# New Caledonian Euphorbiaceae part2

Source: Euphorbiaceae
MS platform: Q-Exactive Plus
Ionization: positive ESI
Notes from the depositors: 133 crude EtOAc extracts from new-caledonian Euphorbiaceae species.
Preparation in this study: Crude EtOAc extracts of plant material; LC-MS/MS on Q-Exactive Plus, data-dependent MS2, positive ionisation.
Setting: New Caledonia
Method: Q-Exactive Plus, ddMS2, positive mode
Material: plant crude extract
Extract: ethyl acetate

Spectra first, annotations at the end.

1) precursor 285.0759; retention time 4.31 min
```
• 119.050 (5)
• 163.039 (62) "C9H7O3+"
• 164.043 (3)
• 167.034 (18) "C8H7O4+"
• 211.077 (2) "C14H11O2+"
• 229.086 (100) "C14H13O3+"
• 230.089 (8)
• 240.232 (6)
• 257.081 (17) "C15H13O4+"
• 285.076 (81) "C16H13O5+ (precursor)"
```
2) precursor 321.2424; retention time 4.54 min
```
• 67.055 (60) "C5H7+"
• 81.070 (100) "C6H9+"
• 83.086 (71) "C6H11+"
• 93.070 (56) "C7H9+"
• 95.086 (53) "C7H11+"
• 107.086 (64) "C8H11+"
• 119.086 (53) "C9H11+"
• 147.117 (49) "C11H15+"
• 163.111 (45) "C11H15O+"
• 275.200 (58)
```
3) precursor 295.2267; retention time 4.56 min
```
• 55.019 (58) "C3H3O+"
• 55.055 (46) "C4H7+"
• 67.055 (66) "C5H7+"
• 69.070 (53) "C5H9+"
• 81.070 (80) "C6H9+"
• 83.086 (50) "C6H11+"
• 93.070 (71) "C7H9+"
• 95.086 (87) "C7H11+"
• 111.081 (100) "C7H11O+"
• 121.101 (44)
```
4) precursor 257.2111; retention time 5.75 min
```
• 57.034 (37) "C3H5O+"
• 57.071 (100) "C4H9+"
• 71.086 (53) "C5H11+"
• 81.070 (20) "C6H9+"
• 83.086 (16) "C6H11+"
• 85.102 (32) "C6H13+"
• 95.086 (45) "C7H11+"
• 109.101 (32) "C8H13+"
• 121.101 (55)
• 199.148 (25)
```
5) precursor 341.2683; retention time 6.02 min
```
• 67.055 (48) "C5H7+"
• 69.070 (55) "C5H9+"
• 81.070 (90) "C6H9+"
• 83.086 (51) "C6H11+"
• 93.070 (49) "C7H9+"
• 95.086 (100) "C7H11+"
• 97.101 (47) "C7H13+"
• 109.101 (63) "C8H13+"
• 121.101 (63)
• 135.117 (68) "C10H15+"
```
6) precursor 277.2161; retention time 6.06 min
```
• 67.055 (24) "C5H7+"
• 69.071 (26) "C5H9+"
• 79.055 (32) "C6H7+"
• 81.070 (40) "C6H9+"
• 93.070 (66) "C7H9+"
• 95.086 (23) "C7H11+"
• 107.086 (42) "C8H11+"
• 121.101 (24)
• 137.060 (100) "C8H9O2+"
• 277.216 (28) "C18H29O2+ (precursor)"
```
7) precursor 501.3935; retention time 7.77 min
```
• 69.070 (58) "C5H9+"
• 81.070 (74) "C6H9+"
• 93.070 (58) "C7H9+"
• 95.086 (100) "C7H11+"
• 107.086 (84) "C8H11+"
• 109.101 (83) "C8H13+"
• 121.101 (60)
• 135.117 (67) "C10H15+"
• 147.117 (41) "C11H15+"
• 149.132 (47) "C11H17+"
```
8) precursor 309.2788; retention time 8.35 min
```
• 55.055 (40)
• 64.002 (46)
• 67.055 (43)
• 69.071 (98)
• 81.070 (94) "C6H9+"
• 83.086 (75) "C6H11+"
• 95.086 (100) "C7H11+"
• 97.102 (70) "C7H13+"
• 109.101 (54) "C8H13+"
• 121.101 (40)
```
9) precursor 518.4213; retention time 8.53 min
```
• 95.086 (100) "C7H11+"
• 107.086 (26) "C8H11+"
• 109.102 (82) "C8H13+"
• 121.102 (66)
• 123.117 (35) "C9H15+"
• 135.117 (30) "C10H15+"
• 149.133 (35) "C11H17+"
• 189.164 (29) "C14H21+"
• 205.195 (61) "C15H25+"
• 245.226 (30) "C18H29+"
```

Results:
1 (285.0759): Formula C16H12O5, ion [M+H]+. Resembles Prunetin (COc1cc(O)c2c(=O)c(-c3ccc(O)cc3)coc2c1) but not peak for peak; possibly an isomer. Compound class: Phenylpropanoids and polyketides / Isoflavonoids.
2 (321.2424): Level 3: C20H32O3 | [M+H]+ | 5-(1,2,4a,5-tetramethyl-7-oxo-3,4,8,8a-tetrahydro-2H-naphthalen-1-yl)-3-methylpentanoic acid or isomer | CC1=CC(=O)CC2C1(C)CCC(C)C2(C)CCC(C)CC(=O)O The isomer 6-Oxocativic acid (CC1=CC(=O)C2C(C)(C)CCCC2(C)C1CCC(C)CC(=O)O) fits about as well. Belongs to Lipids and lipid-like molecules / Prenol lipids.
3 (295.2267): Level 4: C18H30O3 | [M+H]+.
4 (257.2111): Lipid MG 12:0 (C15H30O4, [M+H-H2O]+), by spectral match. Belongs to monoacylglycerol.
5 (341.2683): [M+H]+ of C20H36O4. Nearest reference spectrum 11-deoxy Prostaglandin F1-beta, C(CCCC)C(O)C=CC1CCC(O)C1CCCCCCC(=O)O; the fit is partial, so an isomer is as likely. Belongs to Lipids and lipid-like molecules / Fatty Acyls.
6 (277.2161): Level 4: C18H28O2 | [M+H]+.
7 (501.3935): [M+H]+ of C32H52O4; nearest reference C1CC2(C)C(CCC3C4(C)CCC(=O)C(C)(C)C4CCC32C)C1C1(C)CCC(C(C)(C)OC(C)=O)O1, or a close isomer. (Lipids and lipid-like molecules / Steroids and steroid derivatives)
8 (309.2788): Level 3: C20H36O2 | [M+H]+ | FA 18:2 ethyl ester or isomer. Double-bond position and branching are not determined. (fatty acid ester)
9 (518.4213): Level 3: C32H55NO4 | [M+H]+ | CC(=O)OCC(NC1CCC2(C)C(CCC3C2CCC2(C)C(C(C)CCCC(C)C)CCC32)C1)C(=O)O or isomer
